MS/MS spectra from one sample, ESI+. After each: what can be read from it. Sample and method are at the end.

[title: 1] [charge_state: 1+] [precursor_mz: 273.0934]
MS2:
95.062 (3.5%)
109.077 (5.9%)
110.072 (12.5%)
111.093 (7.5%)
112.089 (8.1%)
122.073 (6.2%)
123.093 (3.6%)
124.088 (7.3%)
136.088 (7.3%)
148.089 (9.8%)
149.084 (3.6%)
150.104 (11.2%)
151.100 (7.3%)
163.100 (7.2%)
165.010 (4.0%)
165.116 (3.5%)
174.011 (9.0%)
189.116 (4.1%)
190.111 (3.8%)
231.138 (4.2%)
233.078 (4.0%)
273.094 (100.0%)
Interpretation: No annotation. RT 7.5 min.

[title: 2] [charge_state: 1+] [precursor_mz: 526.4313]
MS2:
85.103 (17.8%)
89.060 (100.0%)
133.086 (92.3%)
177.112 (35.8%)
255.061 (12.4%)
327.201 (23.6%) [C14H31O8+]
328.209 (5.1%)
447.350 (4.9%)
509.406 (25.2%) [C27H57O8+ loss of NH3]
510.415 (5.8%)
526.435 (4.8%) [precursor]
Interpretation: Likely formula C27H56O8 ([M+NH4]+, ion C27H60NO8+). Class: Organooxygen compounds. RT 7.6 min.
Chance of each structure for C27H56O8 [M+NH4]+: 0.19 CCCCCCCCCCCCCOCCOCCOCCOCCOCCOCCOCCO; 0.10 CCCCCCCCCCCC(C)OCCOCCOCCOCCOCCOCCOCCO (in silico); 0.71 other

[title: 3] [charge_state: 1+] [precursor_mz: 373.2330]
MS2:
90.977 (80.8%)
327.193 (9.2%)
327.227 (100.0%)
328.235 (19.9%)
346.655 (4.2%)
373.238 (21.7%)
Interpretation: Unassigned. RT 7.3 min.

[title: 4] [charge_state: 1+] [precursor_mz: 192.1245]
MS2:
83.061 (12.6%) [C4H7N2+]
97.077 (13.1%) [C5H9N2+ loss of C4H5N3]
109.076 (29.1%) [C6H9N2+ loss of C3H5N3]
110.072 (63.7%) [C5H8N3+ loss of C4H6N2]
111.080 (24.7%)
111.092 (22.9%) [C6H11N2+ loss of C3H3N3]
112.087 (29.3%) [C5H10N3+ loss of C4H4N2]
122.071 (14.4%) [C6H8N3+ loss of C3H6N2]
124.087 (20.5%) [C6H10N3+ loss of C3H4N2]
133.078 (12.7%)
134.071 (19.5%) [C7H8N3+ loss of C2H6N2]
135.044 (10.6%)
136.087 (27.7%) [C7H10N3+ loss of C2H4N2]
148.087 (11.9%) [C8H10N3+ loss of CH4N2]
149.084 (32.1%)
150.105 (34.7%)
151.100 (56.2%)
152.107 (11.8%)
152.120 (10.6%)
175.098 (29.3%) [C9H11N4+ loss of NH3]
177.114 (12.2%)
192.124 (100.0%) [precursor]
Interpretation: The ion is C9H14N5+. RT 7.7 min.

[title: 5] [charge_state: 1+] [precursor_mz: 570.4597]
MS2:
85.102 (21.8%) [C6H13+]
89.060 (100.0%) [C4H9O2+]
90.978 (4.4%)
117.092 (5.4%)
133.086 (65.0%)
177.113 (22.6%) [C8H17O4+]
371.231 (7.3%)
553.437 (6.2%)
Interpretation: Likely formula C29H60O9 ([M+NH4]+, ion C29H64NO9+). Class: Organooxygen compounds. RT 7.7 min.
Chance of each structure for C29H60O9 [M+NH4]+: 0.26 CCCCCCCCCCCC(C)OCCOCCOCCOCCOCCOCCOCCOCCO; 0.14 CCCCCCCCCCCCCOCCOCCOCCOCCOCCOCCOCCOCCO; 0.04 CCCCCCCCCCC(CC)OCCOCCOCCOCCOCCOCCOCCOCCO (in silico); 0.03 CCCCCCC(CCCCCC)OCCOCCOCCOCCOCCOCCOCCOCCO (in silico); 0.53 other

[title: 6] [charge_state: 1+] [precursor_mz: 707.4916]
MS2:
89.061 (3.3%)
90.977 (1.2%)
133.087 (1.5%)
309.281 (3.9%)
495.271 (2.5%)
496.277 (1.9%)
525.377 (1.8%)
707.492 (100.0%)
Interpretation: Unknown. RT 7.7 min.

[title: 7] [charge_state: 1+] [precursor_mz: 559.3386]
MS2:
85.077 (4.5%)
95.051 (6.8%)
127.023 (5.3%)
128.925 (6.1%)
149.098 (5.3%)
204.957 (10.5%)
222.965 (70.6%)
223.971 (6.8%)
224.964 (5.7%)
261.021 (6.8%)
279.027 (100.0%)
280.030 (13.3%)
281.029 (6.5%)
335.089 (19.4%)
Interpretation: Unassigned. RT 7.1 min.

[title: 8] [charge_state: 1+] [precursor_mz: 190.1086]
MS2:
80.050 (14.1%) [C5H6N+]
81.045 (7.3%) [C4H5N2+]
83.061 (6.6%) [C4H7N2+]
95.061 (8.5%) [C5H7N2+ loss of C4H5N3]
107.061 (17.1%) [C6H7N2+ loss of C3H5N3]
108.056 (17.8%) [C5H6N3+ loss of C4H6N2]
109.076 (14.0%) [C6H9N2+ loss of C3H3N3]
110.072 (27.3%) [C5H8N3+ loss of C4H4N2]
111.080 (15.6%)
122.072 (16.4%) [C6H8N3+ loss of C3H4N2]
124.087 (17.2%) [C6H10N3+ loss of C3H2N2]
134.071 (8.4%) [C7H8N3+ loss of C2H4N2]
136.087 (8.3%) [C7H10N3+ loss of C2H2N2]
148.087 (29.3%) [C8H10N3+ loss of CH2N2]
149.082 (100.0%) [C7H9N4+ loss of C2H3N]
150.089 (20.1%) [C7H10N4+•]
150.102 (11.3%) [C8H12N3+ loss of CN2]
151.098 (12.4%) [C7H11N4+ loss of C2HN]
163.098 (14.1%) [C8H11N4+ loss of HCN]
173.082 (15.1%) [C9H9N4+ loss of NH3]
175.098 (10.5%)
190.108 (53.7%) [precursor]
Interpretation: The ion is C9H12N5+. RT 7.6 min.

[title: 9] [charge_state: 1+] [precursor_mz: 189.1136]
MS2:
107.061 (66.2%) [C6H7N2+ loss of C4H6N2]
108.064 (4.8%)
121.973 (4.4%)
148.087 (71.5%) [C8H10N3+ loss of C2H3N]
149.091 (6.4%)
189.114 (100.0%) [precursor]
Interpretation: The ion is C10H13N4+. RT 7.8 min.

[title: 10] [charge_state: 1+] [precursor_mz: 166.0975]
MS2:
83.061 (13.5%) [C4H7N2+ loss of C4H5NO]
107.061 (5.9%) [C6H7N2+ loss of C2H5NO]
124.087 (100.0%) [C6H10N3+ loss of C2H2O]
125.071 (8.4%) [C6H9N2O+ loss of C2H3N]
125.082 (28.9%)
125.091 (7.2%)
148.087 (10.4%) [C8H10N3+ loss of H2O]
166.097 (32.7%) [precursor]
Interpretation: The ion is C8H12N3O+. RT 7.7 min.

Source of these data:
Listed for the study as a whole: Homo sapiens, environmental samples
MS platform: Orbitrap (Q-Exactive)
Study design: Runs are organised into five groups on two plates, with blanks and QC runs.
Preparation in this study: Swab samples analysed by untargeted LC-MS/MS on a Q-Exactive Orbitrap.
Run details: material: swab
